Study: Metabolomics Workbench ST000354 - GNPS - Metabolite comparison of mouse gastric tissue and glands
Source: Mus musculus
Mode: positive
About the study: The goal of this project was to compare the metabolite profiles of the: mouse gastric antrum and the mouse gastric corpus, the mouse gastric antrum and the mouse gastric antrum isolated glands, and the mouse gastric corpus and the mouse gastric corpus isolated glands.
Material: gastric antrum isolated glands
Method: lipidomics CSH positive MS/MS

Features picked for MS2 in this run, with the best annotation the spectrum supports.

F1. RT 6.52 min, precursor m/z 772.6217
70.0285 ... 32 "C3H4NO+"
86.0960 ... 18
111.0907 ... 25
112.0861 ... 40
184.0730 ... 620 "C5H15NO4P+"
185.0752 ... 16
310.2798 ... 21
631.5660 ... 95 "C41H75O4+ (loss of C3H12NO3P)"
632.5635 ... 47
772.6207 ... 999 "C44H87NO7P+ precursor"
Best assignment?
ether phosphatidylcholine; PC O-36:2; C44H86NO7P; [M+H]+. Only the total of carbons and double bonds is known.

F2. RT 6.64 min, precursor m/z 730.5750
57.0323 ... 84
57.0706 ... 98 "C4H9+"
67.0536 ... 72 "C5H7+"
69.0331 ... 68 "C4H5O+"
69.0694 ... 82 "C5H9+"
81.0702 ... 153 "C6H9+"
83.0858 ... 116 "C6H11+"
93.0698 ... 69 "C7H9+"
95.0856 ... 126 "C7H11+"
97.1016 ... 102 "C7H13+"
109.1006 ... 73 "C8H13+"
111.1170 ... 72 "C8H15+"
135.1169 ... 57 "C10H15+"
294.3147 ... 81 "C20H40N+"
307.2971 ... 56
339.2899 ... 999 "C21H39O3+"
340.2932 ... 270
364.2612 ... 198 "C18H39NO4P+"
367.3200 ... 659 "C23H43O3+"
368.3255 ... 228
392.2911 ... 180 "C20H43NO4P+"
589.5556 ... 53 "C39H73O3+ (loss of C2H8NO4P)"
What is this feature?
[M+H]+ of PE O-36:2, C41H80NO7P. Confidence 0.92.

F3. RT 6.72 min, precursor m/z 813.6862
86.0963 ... 13
184.0735 ... 613 "C5H15NO4P+"
185.0768 ... 48
813.6863 ... 999 "C47H94N2O6P+ precursor"
What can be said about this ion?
Likely formula C47H93N2O6P ([M+H]+, ion C47H94N2O6P+). Likely class: Sphingolipids. Confidence 0.97.

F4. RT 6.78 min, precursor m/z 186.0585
60.0441 ... 8 "C2H6NO+ (loss of C6H6OS)"
66.0460 ... 10
93.0569 ... 53 "C6H7N+•"
101.0168 ... 9
106.0644 ... 91 "C7H8N+ (loss of CH4O2S)"
107.0683 ... 6
108.0653 ... 7
127.0952 ... 8
131.0589 ... 8
150.0362 ... 11 "C8H8NS+ (loss of 2 H2O)"
152.0320 ... 5
159.0924 ... 11
168.0469 ... 51 "C8H10NOS+ (loss of H2O)"
168.0949 ... 6
169.0455 ... 20
172.0864 ... 10
186.0580 ... 999 "C8H12NO2S+ precursor"
What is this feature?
Likely formula C8H11NO2S ([M+H]+, ion C8H12NO2S+). Confidence 0.91.

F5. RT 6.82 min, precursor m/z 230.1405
80.0490 ... 213 "C5H6N+ (loss of C7H10N4)"
82.0648 ... 108 "C5H8N+ (loss of C7H8N4)"
83.0612 ... 114 "C4H7N2+ (loss of C8H9N3)"
104.0490 ... 173 "C7H6N+ (loss of C5H10N4)"
107.0608 ... 564 "C6H7N2+ (loss of C6H9N3)"
108.0662 ... 203
109.0752 ... 182 "C6H9N2+ (loss of C6H7N3)"
121.0757 ... 182 "C7H9N2+ (loss of C5H7N3)"
124.0867 ... 667 "C6H10N3+ (loss of C6H6N2)"
125.0893 ... 148
131.0600 ... 510 "C8H7N2+ (loss of C4H9N3)"
132.0691 ... 160 "C8H8N2+•"
145.0759 ... 197 "C9H9N2+ (loss of C3H7N3)"
148.0870 ... 747 "C8H10N3+ (loss of C4H6N2)"
149.0833 ... 313
157.0628 ... 144 "C9H7N3+•"
172.0870 ... 571 "C10H10N3+ (loss of C2H6N2)"
173.0796 ... 104
189.1133 ... 999 "C10H13N4+ (loss of C2H3N)"
190.1066 ... 152
213.1155 ... 327
230.1406 ... 114 "C12H16N5+ precursor"
Annotation?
Composition C12H16N5+; not identified further. Confidence 0.99.

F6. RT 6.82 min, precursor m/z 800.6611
184.0767 ... 26
264.2685 ... 70 "C18H34N+"
602.5841 ... 99
603.5928 ... 37
604.6039 ... 23
620.5953 ... 390 "C40H78NO3+ (loss of C6H12O6)"
621.6005 ... 166
638.6096 ... 62 "C40H80NO4+ (loss of C6H10O5)"
639.6058 ... 48 "C44H79O2+ (loss of C2H11NO7)"
782.6483 ... 999 "C46H88NO8+ (loss of H2O)"
783.6517 ... 720
784.6540 ... 193
785.6570 ... 24
800.6567 ... 140 "C46H90NO9+ precursor"
Best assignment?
[M+H]+ of HexCer 40:1;O3, C46H89NO9. Confidence 0.93.

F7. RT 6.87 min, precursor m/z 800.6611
60.0436 ... 37
100.0748 ... 35
121.1014 ... 59 "C9H13+"
135.1167 ... 35
184.0714 ... 113
252.2672 ... 315
264.2684 ... 999 "C18H34N+"
265.2713 ... 206
282.2794 ... 174 "C18H36NO+"
309.2821 ... 39
356.3510 ... 102 "C22H46NO2+"
444.3304 ... 50 "C24H46NO6+"
590.5848 ... 212 "C39H76NO2+"
591.5911 ... 82
602.5852 ... 592 "C40H76NO2+ (loss of C6H14O7)"
603.5908 ... 430
604.5966 ... 98
620.5977 ... 263 "C40H78NO3+ (loss of C6H12O6)"
621.6007 ... 166
622.6093 ... 48
782.6506 ... 90 "C46H88NO8+ (loss of H2O)"
783.6485 ... 65
Identity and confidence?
Likely formula C46H89NO9 ([M+H]+, ion C46H90NO9+). Confidence 0.97.

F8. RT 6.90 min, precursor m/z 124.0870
51.0105 ... 93
53.0382 ... 76 "C4H5+ (loss of C2H5N3)"
54.0334 ... 62 "C3H4N+ (loss of C3H6N2)"
56.0484 ... 149
59.0599 ... 73 "C2H7N2+ (loss of C4H3N)"
63.0212 ... 64
66.0343 ... 561 "C4H4N+ (loss of C2H6N2)"
67.0296 ... 999 "C3H3N2+ (loss of C3H7N)"
68.0127 ... 102
68.0257 ... 106
69.0450 ... 139 "C3H5N2+ (loss of C3H5N)"
78.0331 ... 80 "C5H4N+ (loss of CH6N2)"
79.0551 ... 99
80.0497 ... 441 "C5H6N+ (loss of CH4N2)"
81.0693 ... 73
82.0530 ... 115
82.0648 ... 164 "C5H8N+ (loss of CH2N2)"
83.0595 ... 843 "C4H7N2+ (loss of C2H3N)"
97.0756 ... 77 "C5H9N2+ (loss of HCN)"
108.0539 ... 125
109.0776 ... 113
124.0864 ... 272 "C6H10N3+ precursor"
Best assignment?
Composition C6H10N3+; not identified further. Likely class: Diazines. Confidence 1.00.

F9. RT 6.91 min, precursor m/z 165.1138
60.0548 ... 24
66.0339 ... 86 "C4H4N+ (loss of C4H9N3)"
67.0284 ... 31
68.0489 ... 21
83.0597 ... 38
84.0425 ... 38
84.0529 ... 26
84.9592 ... 29
107.0602 ... 999 "C6H7N2+ (loss of C2H6N2)"
108.0612 ... 80
123.0790 ... 70
124.0871 ... 560 "C6H10N3+ (loss of C2H3N)"
125.0713 ... 61
125.0865 ... 77
126.0544 ... 21
126.0774 ... 59
126.0947 ... 20
148.0872 ... 688 "C8H10N3+ (loss of NH3)"
149.0880 ... 193
165.1140 ... 692 "C8H13N4+ precursor"
What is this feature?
Composition C8H13N4+; not identified further. Confidence 1.00.

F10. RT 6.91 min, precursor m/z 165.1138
53.0380 ... 97 "C4H5+ (loss of C4H8N4)"
54.0333 ... 51 "C3H4N+ (loss of C5H9N3)"
66.0336 ... 999 "C4H4N+ (loss of C4H9N3)"
67.0292 ... 192 "C3H3N2+ (loss of C5H10N2)"
68.0230 ... 38
80.0493 ... 42 "C5H6N+ (loss of C3H7N3)"
83.0601 ... 216 "C4H7N2+ (loss of C4H6N2)"
84.0549 ... 55 "C3H6N3+ (loss of C5H7N)"
94.0647 ... 82 "C6H8N+ (loss of C2H5N3)"
95.0611 ... 63 "C5H7N2+ (loss of C3H6N2)"
96.0683 ... 86
97.0712 ... 38
106.0643 ... 49 "C7H8N+ (loss of CH5N3)"
107.0599 ... 453 "C6H7N2+ (loss of C2H6N2)"
108.0668 ... 46
121.0756 ... 49 "C7H9N2+ (loss of CH4N2)"
122.0712 ... 56 "C6H8N3+ (loss of C2H5N)"
122.0944 ... 41
123.0809 ... 335
124.0870 ... 308 "C6H10N3+ (loss of C2H3N)"
125.0886 ... 78
148.0861 ... 48 "C8H10N3+ (loss of NH3)"
Best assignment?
Composition C8H13N4+; not identified further. Confidence 1.00.

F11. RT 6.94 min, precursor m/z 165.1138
53.0378 ... 120 "C4H5+ (loss of C4H8N4)"
57.0520 ... 36
66.0336 ... 999 "C4H4N+ (loss of C4H9N3)"
67.0278 ... 106
67.0365 ... 109
80.0249 ... 26
80.0495 ... 154 "C5H6N+ (loss of C3H7N3)"
82.0534 ... 41
83.0602 ... 163 "C4H7N2+ (loss of C4H6N2)"
96.0673 ... 62
106.0642 ... 32
107.0604 ... 559 "C6H7N2+ (loss of C2H6N2)"
108.0594 ... 46
108.0751 ... 27
109.0760 ... 101 "C6H9N2+ (loss of C2H4N2)"
110.0798 ... 30
122.0714 ... 35
123.0794 ... 169 "C6H9N3+•"
124.0873 ... 506 "C6H10N3+ (loss of C2H3N)"
125.0711 ... 31
148.0856 ... 36
150.0892 ... 31
Best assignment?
Composition C8H13N4+; not identified further. Confidence 1.00.

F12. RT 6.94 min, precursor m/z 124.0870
55.0547 ... 6 "C4H7+ (loss of C2H3N3)"
59.0606 ... 13 "C2H7N2+ (loss of C4H3N)"
66.0329 ... 8 "C4H4N+ (loss of C2H6N2)"
67.0286 ... 9 "C3H3N2+ (loss of C3H7N)"
69.0444 ... 10 "C3H5N2+ (loss of C3H5N)"
83.0603 ... 131 "C4H7N2+ (loss of C2H3N)"
83.0848 ... 14
84.0552 ... 63 "C3H6N3+ (loss of C3H4)"
85.0500 ... 8
85.0760 ... 11 "C4H9N2+ (loss of C2HN)"
95.0234 ... 10
96.0432 ... 18
97.0773 ... 7
107.0601 ... 43 "C6H7N2+ (loss of NH3)"
108.0549 ... 19 "C5H6N3+ (loss of CH4)"
124.0869 ... 999 "C6H10N3+ precursor"
Annotation?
Composition C6H10N3+; not identified further. Confidence 1.00.

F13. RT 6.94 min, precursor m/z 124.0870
52.0297 ... 95
53.0377 ... 222 "C4H5+ (loss of C2H5N3)"
54.0403 ... 51
57.0432 ... 102
63.0231 ... 73 "C5H3+ (loss of CH7N3)"
66.0338 ... 467 "C4H4N+ (loss of C2H6N2)"
66.0432 ... 157
67.0289 ... 999 "C3H3N2+ (loss of C3H7N)"
67.0508 ... 49
68.0206 ... 61
69.0442 ... 140 "C3H5N2+ (loss of C3H5N)"
79.0293 ... 73 "C4H3N2+ (loss of C2H7N)"
80.0474 ... 201
81.0444 ... 87 "C4H5N2+ (loss of C2H5N)"
82.0644 ... 60 "C5H8N+ (loss of CH2N2)"
83.0610 ... 420 "C4H7N2+ (loss of C2H3N)"
84.0547 ... 62 "C3H6N3+ (loss of C3H4)"
94.0040 ... 36
107.0609 ... 70 "C6H7N2+ (loss of NH3)"
108.0557 ... 160 "C5H6N3+ (loss of CH4)"
109.0756 ... 152
124.0860 ... 103 "C6H10N3+ precursor"
Annotation?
Composition C6H10N3+; not identified further. Likely class: Diazines. Confidence 1.00.

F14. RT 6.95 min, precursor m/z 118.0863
52.0180 ... 12 "C3H2N+ (loss of C2H10O2)"
58.0646 ... 71 "C3H8N+ (loss of C2H4O2)"
59.0484 ... 137 "C3H7O+ (loss of C2H5NO)"
59.0725 ... 149
60.0209 ... 13
60.0438 ... 41 "C2H6NO+ (loss of C3H6O)"
60.0752 ... 8
61.0282 ... 15 "C2H5O2+ (loss of C3H7N)"
61.0646 ... 105 "C3H9O+ (loss of C2H3NO)"
77.0389 ... 15
78.0425 ... 10
80.0493 ... 7
86.0969 ... 5
118.0862 ... 999 "C5H12NO2+ precursor"
What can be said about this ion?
Composition C5H12NO2+; not identified further. Confidence 1.00.
Ranked candidates for C5H12NO2 [M]+: methoxycarbonyl(trimethyl)azanium, COC(=O)[N+](C)(C)C, p=0.25; C[N+](C)(C)COC=O (in silico), p=0.04; something else, p=0.71

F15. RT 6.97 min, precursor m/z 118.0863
58.0649 ... 59 "C3H8N+ (loss of C2H4O2)"
59.0487 ... 181 "C3H7O+ (loss of C2H5NO)"
59.0728 ... 176
60.0196 ... 7
60.0445 ... 56 "C2H6NO+ (loss of C3H6O)"
60.0758 ... 7
61.0393 ... 5
61.0642 ... 49 "C3H9O+ (loss of C2H3NO)"
65.0400 ... 7
80.0497 ... 14
94.0380 ... 8
104.0496 ... 10
118.0860 ... 999 "C5H12NO2+ precursor"
What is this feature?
Composition C5H12NO2+; not identified further. Confidence 1.00.
Ranked candidates for C5H12NO2 [M]+: methoxycarbonyl(trimethyl)azanium, COC(=O)[N+](C)(C)C, p=0.26; C[N+](C)(C)COC=O (in silico), p=0.04; something else, p=0.70

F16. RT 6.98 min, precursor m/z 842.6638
60.0802 ... 33 "C3H10N+"
62.9619 ... 9
73.0782 ... 17
86.0972 ... 19 "C5H12N+"
125.0003 ... 23 "C2H6O4P+"
179.1285 ... 9
184.0730 ... 388 "C5H15NO4P+"
185.0779 ... 23
251.1738 ... 9
266.1711 ... 17
383.2413 ... 8
661.6127 ... 37 "C43H81O4+ (loss of C5H12NO4P)"
791.5635 ... 10
820.8880 ... 14
842.6630 ... 999 "C48H93NO8P+ precursor"
Which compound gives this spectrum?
Fragments are those of a phosphatidylcholine. Mass fits PC 40:2, C48H92NO8P, as [M+H]+.

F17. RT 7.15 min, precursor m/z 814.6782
184.0742 ... 49
264.2689 ... 59 "C18H34N+"
616.6011 ... 121 "C41H78NO2+ (loss of C6H14O7)"
617.6076 ... 47
634.6114 ... 311 "C41H80NO3+ (loss of C6H12O6)"
635.6159 ... 145
636.6219 ... 56
652.6216 ... 75 "C41H82NO4+ (loss of C6H10O5)"
653.6272 ... 61
654.6270 ... 30
796.6667 ... 999 "C47H90NO8+ (loss of H2O)"
797.6689 ... 580
798.6726 ... 140
799.6688 ... 40
814.6801 ... 132 "C47H92NO9+ precursor"
What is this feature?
[M+H]+ of HexCer 41:1;O3, C47H91NO9. Confidence 0.92.

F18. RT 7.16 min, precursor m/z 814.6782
60.0442 ... 51 "C2H6NO+"
109.1003 ... 34
184.0742 ... 288
247.2440 ... 34
252.2688 ... 143 "C17H34N+"
253.2696 ... 36
264.2688 ... 999 "C18H34N+"
265.2719 ... 202
282.2790 ... 77 "C18H36NO+"
352.3564 ... 36
370.3694 ... 63
604.6009 ... 96 "C40H78NO2+"
605.6050 ... 59
616.6021 ... 555 "C41H78NO2+ (loss of C6H14O7)"
617.6064 ... 269
618.6150 ... 135
619.6229 ... 46
634.6120 ... 203 "C41H80NO3+ (loss of C6H12O6)"
635.6159 ... 167
636.6195 ... 37
796.6623 ... 106
797.6694 ... 100
Which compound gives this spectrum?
Likely formula C47H91NO9 ([M+H]+, ion C47H92NO9+). Confidence 0.98.

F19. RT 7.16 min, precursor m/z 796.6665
84.0883 ... 16
184.0743 ... 34
252.2654 ... 34
264.2678 ... 100 "C18H34N+"
265.2697 ... 19
269.0793 ... 11
294.2789 ... 9 "C19H36NO+"
370.3676 ... 13 "C23H48NO2+"
382.3615 ... 10
410.3569 ... 15
519.5155 ... 11
616.5250 ... 10
616.6019 ... 135 "C41H78NO2+ (loss of C6H12O6)"
617.6048 ... 22
618.6113 ... 21 "C45H78+•"
634.6194 ... 29
635.6110 ... 30 "C45H79O+ (loss of C2H11NO7)"
636.6191 ... 10
662.7811 ... 14
722.9523 ... 12
740.2288 ... 10
796.6656 ... 999 "C47H90NO8+ precursor"
Annotation?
hexosylceramide; HexCer 18:1;O2/23:1; C47H89NO8; [M+H]+. Co-elutes with F17, which gives this ion as a fragment: possibly formed in the source.

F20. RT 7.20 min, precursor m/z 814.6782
184.0740 ... 106
252.2669 ... 32
264.2679 ... 51 "C18H34N+"
265.2699 ... 37
370.3666 ... 25
616.6019 ... 117 "C41H78NO2+ (loss of C6H14O7)"
617.6030 ... 59 "C45H77+ (loss of C2H15NO9)"
618.6098 ... 37
634.6124 ... 337 "C41H80NO3+ (loss of C6H12O6)"
635.6160 ... 168
636.6235 ... 45
652.6208 ... 58 "C41H82NO4+ (loss of C6H10O5)"
653.6307 ... 30
796.6660 ... 999 "C47H90NO8+ (loss of H2O)"
797.6708 ... 618
798.6711 ... 220
799.6798 ... 23
814.6794 ... 201 "C47H92NO9+ precursor"
Best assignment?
[M+H]+ of HexCer 41:1;O3, C47H91NO9. Confidence 0.92.

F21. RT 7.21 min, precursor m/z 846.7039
661.6136 ... 66
662.6138 ... 39
666.6395 ... 90 "C42H84NO4+ (loss of C6H12O6)"
667.6456 ... 23
684.6510 ... 999 "C42H86NO5+ (loss of C6H10O5)"
685.6539 ... 575
686.6558 ... 142
846.7021 ... 295 "C48H96NO10+ precursor"
What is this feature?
[M+H]+ of HexCer 42:0;O4, C48H95NO10. Confidence 0.92.

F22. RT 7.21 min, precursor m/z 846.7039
60.0441 ... 288 "C2H6NO+"
69.0697 ... 37
109.1011 ... 35
247.2415 ... 45 "C18H31+"
264.2713 ... 87
282.2792 ... 189 "C18H36NO+"
283.2800 ... 36
300.2906 ... 119 "C18H38NO2+"
310.3092 ... 62 "C20H40NO+"
356.3503 ... 38
630.6245 ... 53
648.6295 ... 116 "C42H82NO3+ (loss of C6H14O7)"
649.6358 ... 86
661.6131 ... 149
662.6158 ... 103
663.6183 ... 36
666.6401 ... 999 "C42H84NO4+ (loss of C6H12O6)"
667.6414 ... 546
668.6454 ... 88
684.6498 ... 463 "C42H86NO5+ (loss of C6H10O5)"
685.6526 ... 333
686.6556 ... 77
Best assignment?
Likely formula C48H95NO10 ([M+H]+, ion C48H96NO10+). Confidence 0.95.

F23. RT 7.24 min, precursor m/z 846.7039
85.0294 ... 28
90.0544 ... 22
265.2549 ... 27
282.2747 ... 24
293.2776 ... 27
340.2897 ... 21
535.4718 ... 21
629.8632 ... 24
661.6143 ... 201
662.6161 ... 79
666.6396 ... 125 "C42H84NO4+ (loss of C6H12O6)"
667.1243 ... 23
667.6455 ... 62
684.5932 ... 25
684.6499 ... 999 "C42H86NO5+ (loss of C6H10O5)"
685.5226 ... 26
685.6527 ... 730
686.6562 ... 141
687.6602 ... 26
699.5450 ... 22
846.7025 ... 404 "C48H96NO10+ precursor"
Best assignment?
[M+H]+ of HexCer 42:0;O4, C48H95NO10. Confidence 0.91.

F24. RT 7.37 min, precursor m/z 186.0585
66.0466 ... 40
67.0417 ... 35
78.0335 ... 23
92.0500 ... 44 "C6H6N+ (loss of C2H6O2S)"
93.0570 ... 999 "C6H7N+•"
94.0606 ... 115
106.0649 ... 809 "C7H8N+ (loss of CH4O2S)"
107.0683 ... 92
131.0606 ... 26
145.0745 ... 22
148.0871 ... 23
150.0367 ... 81 "C8H8NS+ (loss of 2 H2O)"
151.0373 ... 23
168.0469 ... 32
Annotation?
Likely formula C8H11NO2S ([M+H]+, ion C8H12NO2S+). Likely class: Pyridines and derivatives. Confidence 0.99.

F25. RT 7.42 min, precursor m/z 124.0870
53.0383 ... 263 "C4H5+ (loss of C2H5N3)"
55.0537 ... 311 "C4H7+ (loss of C2H3N3)"
56.0491 ... 383 "C3H6N+ (loss of C3H4N2)"
59.0603 ... 180 "C2H7N2+ (loss of C4H3N)"
66.0334 ... 596 "C4H4N+ (loss of C2H6N2)"
67.0289 ... 473 "C3H3N2+ (loss of C3H7N)"
68.0118 ... 101
68.0488 ... 158 "C4H6N+ (loss of C2H4N2)"
68.9960 ... 91
69.0171 ... 135
69.0452 ... 184 "C3H5N2+ (loss of C3H5N)"
69.0701 ... 80 "C5H9+ (loss of CHN3)"
80.0489 ... 115 "C5H6N+ (loss of CH4N2)"
83.0606 ... 999 "C4H7N2+ (loss of C2H3N)"
84.0437 ... 77
84.0632 ... 72
90.0339 ... 102
94.0290 ... 89
107.0600 ... 181 "C6H7N2+ (loss of NH3)"
108.0544 ... 103
109.0749 ... 130
124.0837 ... 121
What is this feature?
Composition C6H10N3+; not identified further. Likely class: Diazines. Confidence 1.00.
